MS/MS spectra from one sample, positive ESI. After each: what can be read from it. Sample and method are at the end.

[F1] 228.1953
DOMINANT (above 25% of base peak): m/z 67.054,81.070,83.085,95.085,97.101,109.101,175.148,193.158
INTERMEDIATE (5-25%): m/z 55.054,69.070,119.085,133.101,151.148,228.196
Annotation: Ion formula C13H26NO2+; adduct and structure open. Elutes at 5.5 min.
Peak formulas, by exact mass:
m/z 55.054 C4H7+ (loss of C9H19NO2)
m/z 67.054 C5H7+ (loss of C8H19NO2)
m/z 69.070 C5H9+ (loss of C8H17NO2)
m/z 81.070 C6H9+ (loss of C7H17NO2)
m/z 83.085 C6H11+ (loss of C7H15NO2)
m/z 95.085 C7H11+ (loss of C6H15NO2)
m/z 97.101 C7H13+ (loss of C6H13NO2)
m/z 109.101 C8H13+ (loss of C5H13NO2)
m/z 119.085 C9H11+ (loss of C4H15NO2)
m/z 133.101 C10H13+ (loss of C3H13NO2)
m/z 151.148 C11H19+ (loss of C2H7NO2)
m/z 175.148 C13H19+ (loss of 2 H2O + NH3)
m/z 193.158 C13H21O+ (loss of H2O + NH3)
m/z 228.196 precursor

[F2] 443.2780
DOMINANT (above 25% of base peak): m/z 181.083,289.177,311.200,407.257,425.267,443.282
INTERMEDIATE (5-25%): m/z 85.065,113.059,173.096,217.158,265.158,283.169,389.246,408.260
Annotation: Ion formula C27H39O5+; adduct and structure open. Elutes at 5.5 min.
Peak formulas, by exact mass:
m/z 85.065 C5H9O+
m/z 113.059 C6H9O2+
m/z 173.096 C12H13O+
m/z 217.158 C15H21O+
m/z 265.158 C19H21O+ (loss of C8H18O4)
m/z 283.169 C19H23O2+ (loss of C8H16O3)
m/z 311.200 C21H27O2+ (loss of C6H12O3)
m/z 389.246 C27H33O2+ (loss of 3 H2O)
m/z 407.257 C27H35O3+ (loss of 2 H2O)
m/z 425.267 C27H37O4+ (loss of H2O)
m/z 443.282 precursor

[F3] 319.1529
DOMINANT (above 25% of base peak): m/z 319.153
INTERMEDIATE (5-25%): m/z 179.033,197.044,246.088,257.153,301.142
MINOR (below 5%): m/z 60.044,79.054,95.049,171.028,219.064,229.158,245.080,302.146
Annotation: Ion formula C18H23O5+; adduct and structure open. Elutes at 5.6 min.
Peak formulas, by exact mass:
m/z 79.054 C6H7+
m/z 95.049 C6H7O+
m/z 171.028 C7H7O5+ (loss of C11H16)
m/z 179.033 C9H7O4+ (loss of C9H16O)
m/z 197.044 C9H9O5+ (loss of C9H14)
m/z 219.064 C12H11O4+ (loss of C6H12O)
m/z 229.158 C16H21O+ (loss of C2H2O4)
m/z 245.080 C14H13O4+ (loss of C4H10O)
m/z 246.088 C14H14O4+•
m/z 257.153 C17H21O2+ (loss of CH2O3)
m/z 301.142 C18H21O4+ (loss of H2O)
m/z 319.153 precursor

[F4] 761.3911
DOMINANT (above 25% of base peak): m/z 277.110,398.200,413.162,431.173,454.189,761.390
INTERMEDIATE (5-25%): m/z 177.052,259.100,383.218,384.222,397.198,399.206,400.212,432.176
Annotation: Not annotated. Elutes at 5.6 min.

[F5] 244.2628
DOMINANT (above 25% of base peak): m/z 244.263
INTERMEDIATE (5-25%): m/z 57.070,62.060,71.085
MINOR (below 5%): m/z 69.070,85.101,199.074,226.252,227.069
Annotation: Ion C15H34NO+, likely [M+H]+ of C15H33NO; structure open. Elutes at 5.5 min.
Peak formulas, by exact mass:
m/z 57.070 C4H9+ (loss of C11H25NO)
m/z 62.060 C2H8NO+ (loss of C13H26)
m/z 71.085 C5H11+ (loss of C10H23NO)
m/z 85.101 C6H13+ (loss of C9H21NO)
m/z 244.263 precursor
Chance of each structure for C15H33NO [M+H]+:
0.16 2-(tridecan-2-ylamino)ethanol, CCCCCCCCCCCC(C)NCCO
0.84 none of these

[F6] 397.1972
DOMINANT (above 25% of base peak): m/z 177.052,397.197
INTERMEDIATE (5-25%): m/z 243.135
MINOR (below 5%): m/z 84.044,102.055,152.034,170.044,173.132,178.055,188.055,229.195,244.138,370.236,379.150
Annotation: Ion C22H30NaO5+, likely [M+Na]+ of C22H30O5; structure open. Elutes at 5.5 min.
Peak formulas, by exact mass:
m/z 173.132 C13H17+
m/z 177.052 C8H10NaO3+
m/z 229.195 C17H25+ (loss of C5H5NaO5)
m/z 243.135 C14H20NaO2+ (loss of C8H10O3)
m/z 397.197 precursor

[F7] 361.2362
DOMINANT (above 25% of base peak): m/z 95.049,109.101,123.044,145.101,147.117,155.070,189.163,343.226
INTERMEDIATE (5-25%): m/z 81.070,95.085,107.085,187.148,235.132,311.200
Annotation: Ion formula C22H33O4+; adduct and structure open. Likely class: Prenol lipids. Elutes at 5.6 min.
Peak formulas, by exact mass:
m/z 81.070 C6H9+
m/z 95.049 C6H7O+
m/z 95.085 C7H11+
m/z 107.085 C8H11+
m/z 109.101 C8H13+
m/z 123.044 C7H7O2+
m/z 145.101 C11H13+
m/z 147.117 C11H15+
m/z 155.070 C8H11O3+
m/z 187.148 C14H19+ (loss of C8H14O4)
m/z 189.163 C14H21+ (loss of C8H12O4)
m/z 235.132 C14H19O3+ (loss of C8H14O)
m/z 311.200 C21H27O2+ (loss of CH6O2)
m/z 343.226 C22H31O3+ (loss of H2O)

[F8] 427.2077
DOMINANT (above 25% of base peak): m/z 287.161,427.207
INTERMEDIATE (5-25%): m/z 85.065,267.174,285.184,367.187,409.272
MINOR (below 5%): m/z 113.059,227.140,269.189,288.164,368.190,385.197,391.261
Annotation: Ion C23H32NaO6+, likely [M+Na]+ of C23H32O6; structure open. Elutes at 5.5 min.
Peak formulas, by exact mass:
m/z 85.065 C5H9O+
m/z 113.059 C6H9O2+
m/z 227.140 C14H20NaO+
m/z 267.174 C19H23O+ (loss of C4H9NaO5)
m/z 269.189 C19H25O+ (loss of C4H7NaO5)
m/z 285.184 C19H25O2+ (loss of C4H7NaO4)
m/z 287.161 C16H24NaO3+ (loss of C7H8O3)
m/z 367.187 C21H28NaO4+ (loss of C2H4O2)
m/z 385.197 C21H30NaO5+ (loss of C2H2O)
m/z 427.207 precursor

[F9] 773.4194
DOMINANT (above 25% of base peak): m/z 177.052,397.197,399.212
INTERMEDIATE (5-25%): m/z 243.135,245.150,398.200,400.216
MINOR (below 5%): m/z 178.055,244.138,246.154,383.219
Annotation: No annotation. Elutes at 5.7 min.

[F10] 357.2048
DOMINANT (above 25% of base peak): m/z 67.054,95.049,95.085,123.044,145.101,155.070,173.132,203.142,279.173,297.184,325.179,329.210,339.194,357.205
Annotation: Ion formula C22H29O4+; adduct and structure open. Likely class: Prenol lipids. Elutes at 5.6 min.
Peak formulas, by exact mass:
m/z 67.054 C5H7+
m/z 95.049 C6H7O+
m/z 95.085 C7H11+
m/z 123.044 C7H7O2+
m/z 145.101 C11H13+
m/z 155.070 C8H11O3+
m/z 173.132 C13H17+ (loss of C9H12O4)
m/z 203.142 C14H19O+ (loss of C8H10O3)
m/z 279.173 C20H23O+ (loss of C2H6O3)
m/z 297.184 C20H25O2+ (loss of C2H4O2)
m/z 325.179 C21H25O3+ (loss of CH4O)
m/z 329.210 C21H29O3+ (loss of CO)
m/z 339.194 C22H27O3+ (loss of H2O)
m/z 357.205 precursor

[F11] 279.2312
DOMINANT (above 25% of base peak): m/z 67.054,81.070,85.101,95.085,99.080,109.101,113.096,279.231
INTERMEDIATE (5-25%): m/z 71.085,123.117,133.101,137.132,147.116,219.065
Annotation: Ion formula C18H31O2+; adduct and structure open. Likely class: Fatty Acyls. Elutes at 5.8 min.
Peak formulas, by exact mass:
m/z 67.054 C5H7+
m/z 71.085 C5H11+
m/z 81.070 C6H9+ (loss of C12H22O2)
m/z 85.101 C6H13+ (loss of C12H18O2)
m/z 95.085 C7H11+ (loss of C11H20O2)
m/z 99.080 C6H11O+ (loss of C12H20O)
m/z 109.101 C8H13+ (loss of C10H18O2)
m/z 113.096 C7H13O+ (loss of C11H18O)
m/z 123.117 C9H15+ (loss of C9H16O2)
m/z 133.101 C10H13+ (loss of C8H18O2)
m/z 137.132 C10H17+ (loss of C8H14O2)
m/z 147.116 C11H15+ (loss of C7H16O2)
m/z 279.231 precursor

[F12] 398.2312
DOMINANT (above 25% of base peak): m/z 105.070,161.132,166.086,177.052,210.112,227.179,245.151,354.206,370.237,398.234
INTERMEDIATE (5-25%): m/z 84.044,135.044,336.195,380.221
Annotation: Ion C24H32NO4+, likely [M+H]+ of C24H31NO4; structure open. Elutes at 5.7 min.
Peak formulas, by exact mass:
m/z 84.044 C4H6NO+
m/z 105.070 C8H9+
m/z 135.044 C8H7O2+
m/z 161.132 C12H17+
m/z 166.086 C9H12NO2+
m/z 210.112 C11H16NO3+ (loss of C13H16O)
m/z 227.179 C17H23+ (loss of C7H9NO4)
m/z 336.195 C22H26NO2+ (loss of C2H6O2)
m/z 354.206 C22H28NO3+ (loss of C2H4O)
m/z 370.237 C23H32NO3+ (loss of CO)
m/z 380.221 C24H30NO3+ (loss of H2O)
m/z 398.234 precursor
Chance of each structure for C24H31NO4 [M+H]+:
0.10 Altercrasin E, CC=CC1C=C2C=CC3CC(C)CCC3C2(C)C(=O)C12C(=O)NC(C(C)O)C2=O
0.10 CC=CC=CC1C=CC2CC(C)C=CC2C1(C)C(O)=C1C(=O)NC(C(C)O)C1=O (in silico)
0.80 none of these

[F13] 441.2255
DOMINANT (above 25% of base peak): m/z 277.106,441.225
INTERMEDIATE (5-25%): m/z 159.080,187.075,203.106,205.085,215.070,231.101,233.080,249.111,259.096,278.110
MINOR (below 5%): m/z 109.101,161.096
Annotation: Ion formula C26H33O6+; adduct and structure open. Elutes at 5.6 min.
Peak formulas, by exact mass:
m/z 109.101 C8H13+
m/z 159.080 C11H11O+
m/z 161.096 C11H13O+
m/z 187.075 C12H11O2+
m/z 203.106 C13H15O2+
m/z 205.085 C12H13O3+
m/z 215.070 C13H11O3+
m/z 231.101 C14H15O3+
m/z 233.080 C13H13O4+
m/z 249.111 C14H17O4+ (loss of C12H16O2)
m/z 259.096 C15H15O4+ (loss of C11H18O2)
m/z 277.106 C15H17O5+ (loss of C11H16O)
m/z 441.225 precursor

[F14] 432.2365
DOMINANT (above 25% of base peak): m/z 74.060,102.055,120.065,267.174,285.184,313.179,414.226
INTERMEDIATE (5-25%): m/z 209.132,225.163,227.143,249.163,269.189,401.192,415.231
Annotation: Ion C24H34NO6+, likely [M+H]+ of C24H33NO6; structure open. Elutes at 5.5 min.
Peak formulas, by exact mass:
m/z 74.060 C3H8NO+
m/z 102.055 C4H8NO2+
m/z 120.065 C4H10NO3+
m/z 209.132 C16H17+
m/z 225.163 C17H21+
m/z 227.143 C16H19O+
m/z 249.163 C19H21+ (loss of C5H13NO6)
m/z 267.174 C19H23O+ (loss of C5H11NO5)
m/z 269.189 C19H25O+ (loss of C5H9NO5)
m/z 285.184 C19H25O2+ (loss of C5H9NO4)
m/z 313.179 C20H25O3+ (loss of C4H9NO3)
m/z 414.226 C24H32NO5+ (loss of H2O)

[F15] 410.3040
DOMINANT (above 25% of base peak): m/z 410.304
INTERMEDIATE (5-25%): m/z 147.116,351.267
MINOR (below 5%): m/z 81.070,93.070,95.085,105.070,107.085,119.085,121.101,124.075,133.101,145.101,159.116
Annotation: Ion formula C27H40NO2+; adduct and structure open. Elutes at 5.7 min.
Peak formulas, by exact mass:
m/z 81.070 C6H9+
m/z 93.070 C7H9+
m/z 95.085 C7H11+
m/z 105.070 C8H9+
m/z 107.085 C8H11+
m/z 119.085 C9H11+
m/z 124.075 C7H10NO+
m/z 133.101 C10H13+
m/z 145.101 C11H13+
m/z 147.116 C11H15+
m/z 159.116 C12H15+
m/z 351.267 C25H35O+ (loss of C2H5NO)
m/z 410.304 precursor

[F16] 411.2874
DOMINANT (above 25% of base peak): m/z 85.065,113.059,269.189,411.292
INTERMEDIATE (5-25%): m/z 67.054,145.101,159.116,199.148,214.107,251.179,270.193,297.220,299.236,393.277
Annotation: Precursor ion composition C27H39O3+; no structure assigned. Elutes at 5.8 min.
Peak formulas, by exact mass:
m/z 67.054 C5H7+
m/z 85.065 C5H9O+
m/z 113.059 C6H9O2+
m/z 145.101 C11H13+
m/z 159.116 C12H15+
m/z 199.148 C15H19+
m/z 251.179 C19H23+ (loss of C8H16O3)
m/z 269.189 C19H25O+ (loss of C8H14O2)
m/z 297.220 C21H29O+ (loss of C6H10O2)
m/z 299.236 C21H31O+ (loss of C6H8O2)
m/z 393.277 C27H37O2+ (loss of H2O)
m/z 411.292 precursor

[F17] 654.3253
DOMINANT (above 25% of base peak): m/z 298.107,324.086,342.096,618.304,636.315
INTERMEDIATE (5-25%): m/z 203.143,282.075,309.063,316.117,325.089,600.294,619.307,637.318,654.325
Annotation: Ion C36H48NO10+, likely [M+H]+ of C36H47NO10; structure open. Likely class: Naphthalenes. Elutes at 5.5 min.
Peak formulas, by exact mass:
m/z 203.143 C14H19O+
m/z 282.075 C16H12NO4+
m/z 298.107 C17H16NO4+
m/z 316.117 C17H18NO5+
m/z 324.086 C18H14NO5+
m/z 342.096 C18H16NO6+
m/z 600.294 C36H42NO7+ (loss of 3 H2O)
m/z 618.304 C36H44NO8+ (loss of 2 H2O)
m/z 636.315 C36H46NO9+ (loss of H2O)
m/z 654.325 precursor

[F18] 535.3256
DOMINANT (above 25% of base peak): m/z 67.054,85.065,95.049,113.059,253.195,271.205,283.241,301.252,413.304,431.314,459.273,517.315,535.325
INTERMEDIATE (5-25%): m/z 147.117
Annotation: Ion formula C30H47O8+; adduct and structure open. Likely class: Steroids and steroid derivatives. Elutes at 5.5 min.
Peak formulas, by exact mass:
m/z 67.054 C5H7+
m/z 85.065 C5H9O+
m/z 95.049 C6H7O+
m/z 113.059 C6H9O2+
m/z 147.117 C11H15+
m/z 253.195 C19H25+
m/z 271.205 C19H27O+
m/z 283.241 C21H31+
m/z 301.252 C21H33O+
m/z 413.304 C27H41O3+ (loss of C3H6O5)
m/z 431.314 C27H43O4+ (loss of C3H4O4)
m/z 459.273 C27H39O6+ (loss of C3H8O2)
m/z 517.315 C30H45O7+ (loss of H2O)
m/z 535.325 precursor

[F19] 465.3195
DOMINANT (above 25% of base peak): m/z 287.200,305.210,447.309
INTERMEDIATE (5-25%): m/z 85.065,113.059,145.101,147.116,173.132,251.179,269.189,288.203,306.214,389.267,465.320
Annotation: Ion formula C27H45O6+; adduct and structure open. Likely class: Steroids and steroid derivatives. Elutes at 5.5 min.
Peak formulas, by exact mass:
m/z 85.065 C5H9O+
m/z 113.059 C6H9O2+
m/z 145.101 C11H13+
m/z 147.116 C11H15+
m/z 173.132 C13H17+
m/z 251.179 C19H23+
m/z 287.200 C19H27O2+ (loss of C8H18O4)
m/z 305.210 C19H29O3+ (loss of C8H16O3)
m/z 389.267 C24H37O4+ (loss of C3H8O2)
m/z 447.309 C27H43O5+ (loss of H2O)
m/z 465.320 precursor

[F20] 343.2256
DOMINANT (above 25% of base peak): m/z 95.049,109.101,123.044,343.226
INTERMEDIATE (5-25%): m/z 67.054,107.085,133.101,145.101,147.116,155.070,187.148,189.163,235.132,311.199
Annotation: Ion formula C22H31O3+; adduct and structure open. Likely class: Prenol lipids. Elutes at 5.6 min.
Peak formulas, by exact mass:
m/z 67.054 C5H7+
m/z 95.049 C6H7O+
m/z 107.085 C8H11+
m/z 109.101 C8H13+
m/z 123.044 C7H7O2+
m/z 133.101 C10H13+
m/z 145.101 C11H13+ (loss of C11H18O3)
m/z 147.116 C11H15+ (loss of C11H16O3)
m/z 155.070 C8H11O3+ (loss of C14H20)
m/z 187.148 C14H19+ (loss of C8H12O3)
m/z 189.163 C14H21+ (loss of C8H10O3)
m/z 235.132 C14H19O3+ (loss of C8H12)
m/z 311.199 C21H27O2+ (loss of CH4O)
m/z 343.226 precursor

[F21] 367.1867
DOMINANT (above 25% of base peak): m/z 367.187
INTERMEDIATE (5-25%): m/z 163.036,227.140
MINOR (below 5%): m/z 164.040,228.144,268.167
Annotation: Ion C21H28NaO4+, likely [M+Na]+ of C21H28O4; structure open. Elutes at 5.7 min.
Peak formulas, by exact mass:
m/z 163.036 C7H8NaO3+
m/z 227.140 C14H20NaO+ (loss of C7H8O3)
m/z 367.187 precursor
Chance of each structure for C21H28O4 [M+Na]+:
0.16 CC1CC(=O)C2=C(O1)OC1(C)CCC3C(C)(C)C=CC(=O)C3(C)C1C2
0.09 CC1CC2=C(CC3C(C)(CCC4C(C)(C)C=CC(=O)C43C)O2)C(=O)O1
0.05 CC(C=O)=CCCC(C)C1=CCC2(C)OC3=C(CC12)C(=O)CCC3O
0.70 none of these

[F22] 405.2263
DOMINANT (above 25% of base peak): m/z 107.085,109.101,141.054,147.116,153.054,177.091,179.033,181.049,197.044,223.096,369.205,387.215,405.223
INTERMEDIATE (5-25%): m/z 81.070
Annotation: Ion formula C23H33O6+; adduct and structure open. Elutes at 5.5 min.
Peak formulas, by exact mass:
m/z 81.070 C6H9+
m/z 107.085 C8H11+
m/z 109.101 C8H13+
m/z 141.054 C7H9O3+
m/z 147.116 C11H15+
m/z 153.054 C8H9O3+
m/z 177.091 C11H13O2+
m/z 179.033 C9H7O4+
m/z 181.049 C9H9O4+
m/z 197.044 C9H9O5+
m/z 223.096 C12H15O4+ (loss of C11H18O2)
m/z 369.205 C23H29O4+ (loss of 2 H2O)
m/z 387.215 C23H31O5+ (loss of H2O)
m/z 405.223 precursor

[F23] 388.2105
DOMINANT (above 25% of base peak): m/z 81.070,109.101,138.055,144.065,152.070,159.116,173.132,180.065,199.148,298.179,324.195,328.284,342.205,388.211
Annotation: Ion formula C22H30NO5+; adduct and structure open. Elutes at 5.7 min.
Peak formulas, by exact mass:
m/z 81.070 C6H9+
m/z 109.101 C8H13+
m/z 138.055 C7H8NO2+
m/z 144.065 C6H10NO3+
m/z 152.070 C8H10NO2+
m/z 159.116 C12H15+
m/z 173.132 C13H17+
m/z 180.065 C9H10NO3+
m/z 199.148 C15H19+ (loss of C7H11NO5)
m/z 298.179 C19H24NO2+ (loss of C3H6O3)
m/z 324.195 C21H26NO2+ (loss of CH2O2 + H2O)
m/z 342.205 C21H28NO3+ (loss of CH2O2)
m/z 388.211 precursor

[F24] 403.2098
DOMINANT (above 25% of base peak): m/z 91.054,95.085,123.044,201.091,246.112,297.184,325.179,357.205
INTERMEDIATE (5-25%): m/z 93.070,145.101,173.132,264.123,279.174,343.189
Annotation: Ion formula C23H31O6+; adduct and structure open. Likely class: Prenol lipids. Elutes at 5.7 min.
Peak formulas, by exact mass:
m/z 91.054 C7H7+
m/z 93.070 C7H9+
m/z 95.085 C7H11+
m/z 123.044 C7H7O2+
m/z 145.101 C11H13+
m/z 173.132 C13H17+
m/z 201.091 C13H13O2+
m/z 279.174 C20H23O+ (loss of C3H8O5)
m/z 297.184 C20H25O2+ (loss of C3H6O4)
m/z 325.179 C21H25O3+ (loss of C2H6O3)
m/z 343.189 C21H27O4+ (loss of C2H4O2)
m/z 357.205 C22H29O4+ (loss of CH2O2)

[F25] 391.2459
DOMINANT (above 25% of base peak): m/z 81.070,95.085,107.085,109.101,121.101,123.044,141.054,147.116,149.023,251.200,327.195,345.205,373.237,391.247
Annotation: Ion C23H35O5+, likely [M+H]+ of C23H34O5; structure open. Elutes at 5.7 min.
Peak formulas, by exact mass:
m/z 81.070 C6H9+
m/z 95.085 C7H11+
m/z 107.085 C8H11+
m/z 109.101 C8H13+
m/z 123.044 C7H7O2+
m/z 141.054 C7H9O3+
m/z 147.116 C11H15+
m/z 149.023 C8H5O3+
m/z 251.200 C16H27O2+ (loss of C7H8O3)
m/z 327.195 C21H27O3+ (loss of C2H8O2)
m/z 345.205 C21H29O4+ (loss of C2H6O)
m/z 373.237 C23H33O4+ (loss of H2O)
m/z 391.247 precursor

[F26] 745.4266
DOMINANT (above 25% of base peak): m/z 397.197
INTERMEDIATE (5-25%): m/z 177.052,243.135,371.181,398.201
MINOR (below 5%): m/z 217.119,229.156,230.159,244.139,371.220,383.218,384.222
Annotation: Unknown. Elutes at 5.6 min.

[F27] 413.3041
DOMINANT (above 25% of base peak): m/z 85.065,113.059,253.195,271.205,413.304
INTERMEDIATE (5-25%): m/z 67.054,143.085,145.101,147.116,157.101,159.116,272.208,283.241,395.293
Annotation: Ion formula C27H41O3+; adduct and structure open. Elutes at 5.7 min.
Peak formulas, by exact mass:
m/z 67.054 C5H7+
m/z 85.065 C5H9O+
m/z 113.059 C6H9O2+
m/z 143.085 C11H11+
m/z 145.101 C11H13+
m/z 147.116 C11H15+
m/z 157.101 C12H13+
m/z 159.116 C12H15+
m/z 253.195 C19H25+ (loss of C8H16O3)
m/z 271.205 C19H27O+ (loss of C8H14O2)
m/z 283.241 C21H31+ (loss of C6H10O3)
m/z 395.293 C27H39O2+ (loss of H2O)
m/z 413.304 precursor

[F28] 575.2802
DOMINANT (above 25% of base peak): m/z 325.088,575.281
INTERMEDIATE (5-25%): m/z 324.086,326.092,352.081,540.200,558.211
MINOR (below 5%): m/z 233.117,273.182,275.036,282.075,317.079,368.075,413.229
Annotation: Not annotated. Elutes at 5.5 min.

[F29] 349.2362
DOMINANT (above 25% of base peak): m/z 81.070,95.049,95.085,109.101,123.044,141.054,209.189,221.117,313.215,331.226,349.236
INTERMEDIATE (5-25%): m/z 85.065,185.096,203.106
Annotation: Ion formula C21H33O4+; adduct and structure open. Likely class: Prenol lipids. Elutes at 5.6 min.
Peak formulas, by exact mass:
m/z 81.070 C6H9+
m/z 85.065 C5H9O+
m/z 95.049 C6H7O+
m/z 95.085 C7H11+
m/z 109.101 C8H13+
m/z 123.044 C7H7O2+
m/z 141.054 C7H9O3+
m/z 185.096 C13H13O+ (loss of C8H20O3)
m/z 203.106 C13H15O2+ (loss of C8H18O2)
m/z 209.189 C14H25O+ (loss of C7H8O3)
m/z 221.117 C13H17O3+ (loss of C8H16O)
m/z 313.215 C21H29O2+ (loss of 2 H2O)
m/z 331.226 C21H31O3+ (loss of H2O)
m/z 349.236 precursor

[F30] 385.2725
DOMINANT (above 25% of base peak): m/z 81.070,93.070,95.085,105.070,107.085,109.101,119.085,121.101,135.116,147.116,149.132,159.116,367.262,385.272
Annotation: Ion formula C25H37O3+; adduct and structure open. Elutes at 5.6 min.
Peak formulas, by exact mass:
m/z 81.070 C6H9+
m/z 93.070 C7H9+
m/z 95.085 C7H11+
m/z 105.070 C8H9+
m/z 107.085 C8H11+
m/z 109.101 C8H13+
m/z 119.085 C9H11+
m/z 135.116 C10H15+
m/z 147.116 C11H15+
m/z 149.132 C11H17+
m/z 159.116 C12H15+
m/z 367.262 C25H35O2+ (loss of H2O)
m/z 385.272 precursor

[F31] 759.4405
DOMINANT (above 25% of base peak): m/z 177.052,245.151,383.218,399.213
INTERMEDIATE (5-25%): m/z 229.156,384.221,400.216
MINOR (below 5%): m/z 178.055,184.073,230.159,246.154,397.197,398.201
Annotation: No confident match or formula. Elutes at 5.8 min.

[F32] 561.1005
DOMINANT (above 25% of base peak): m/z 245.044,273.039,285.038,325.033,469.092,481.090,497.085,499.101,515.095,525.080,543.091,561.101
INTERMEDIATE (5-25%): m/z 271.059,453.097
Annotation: Ion C29H21O12+, likely [M+H]+ of C29H20O12; structure open. Elutes at 5.6 min.
Peak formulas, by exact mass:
m/z 245.044 C13H9O5+
m/z 271.059 C15H11O5+
m/z 273.039 C14H9O6+
m/z 285.038 C15H9O6+
m/z 325.033 C17H9O7+
m/z 453.097 C27H17O7+ (loss of C2H4O5)
m/z 469.092 C27H17O8+ (loss of C2H4O4)
m/z 481.090 C28H17O8+ (loss of CH4O4)
m/z 497.085 C28H17O9+ (loss of CH2O2 + H2O)
m/z 499.101 C28H19O9+ (loss of CH2O3)
m/z 515.095 C28H19O10+ (loss of CH2O2)
m/z 525.080 C29H17O10+ (loss of 2 H2O)
m/z 543.091 C29H19O11+ (loss of H2O)
m/z 561.101 precursor
Chance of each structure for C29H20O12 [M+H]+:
0.13 Alternarlactone B, COc1cc(O)c2c(c1)C1=CC(=O)C3(O)Oc4c(O)cc5oc(=O)c6c(O)cc(OC)cc6c5c4C3C1(C)OC2=O
0.10 Verrulactone E, COc1cc(O)c2c(c1)C1=CC(=O)C3(O)c4c(OC)cc(O)c5c(=O)oc6cc(O)c(O)c(c6c45)C3C1(C)OC2=O
0.77 none of these

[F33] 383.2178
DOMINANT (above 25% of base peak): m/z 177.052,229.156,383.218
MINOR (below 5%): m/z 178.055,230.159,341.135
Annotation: Ion C22H32NaO4+, likely [M+Na]+ of C22H32O4; structure open. Likely class: Prenol lipids. Elutes at 5.6 min.
Peak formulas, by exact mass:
m/z 177.052 C8H10NaO3+
m/z 229.156 C14H22NaO+ (loss of C8H10O3)
m/z 383.218 precursor

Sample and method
Organism or sample type: Alternaria
Acquired on: Q Exactive
Time: 3 weeks
Extract: ethyl acetate
Material: fungal culture extract
Method: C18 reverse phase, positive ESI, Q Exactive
Title: Chemical and Genetic Fungal Diversity
Repository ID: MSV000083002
